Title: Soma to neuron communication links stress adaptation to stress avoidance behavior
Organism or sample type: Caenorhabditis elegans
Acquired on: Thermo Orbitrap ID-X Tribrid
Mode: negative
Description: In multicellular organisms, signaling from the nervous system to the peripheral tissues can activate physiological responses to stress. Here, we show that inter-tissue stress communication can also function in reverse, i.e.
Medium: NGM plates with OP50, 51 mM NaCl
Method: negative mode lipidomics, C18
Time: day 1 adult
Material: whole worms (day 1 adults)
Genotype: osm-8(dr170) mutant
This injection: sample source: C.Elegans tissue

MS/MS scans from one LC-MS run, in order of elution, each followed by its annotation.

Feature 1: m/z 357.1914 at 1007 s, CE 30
- Big peaks: 59.0137 [C2H3O2-]
- Mid-size peaks: 87.0086 [C3H3O3-] 143.0712 [C7H11O3-] 157.8145
Result: Composition C18H29O7-; not identified further. (p = 0.99)

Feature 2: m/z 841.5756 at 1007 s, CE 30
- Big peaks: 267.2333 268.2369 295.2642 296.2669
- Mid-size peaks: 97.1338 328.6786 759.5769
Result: Not annotated.

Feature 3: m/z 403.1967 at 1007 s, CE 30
- Big peaks: 59.0138 [C2H3O2-]
- Mid-size peaks: 87.0082 [C3H3O3-] 97.0659 [C6H9O-] 113.0608 [C6H9O2-] 217.8614
Result: Composition C19H31O9-; not identified further. (p = 0.91)

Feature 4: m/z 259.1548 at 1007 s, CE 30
- Big peaks: 59.0139 [C2H3O2-] 87.0087 [C3H3O3-] 259.1557 [C13H23O5- (precursor)]
- Mid-size peaks: 57.0345 [C3H5O-] 99.0453 [C5H7O2-]
- Small peaks: 129.9467
Result: Composition C13H23O5-; not identified further. (p = 1.00)

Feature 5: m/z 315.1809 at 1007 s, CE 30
- Big peaks: 59.0138 [C2H3O2-]
- Mid-size peaks: 87.0088 [C3H3O3-] 315.1812 [C16H27O6- (precursor)]
- Small peaks: 76.0227
Result: Composition C16H27O6-; not identified further. (p = 0.90)
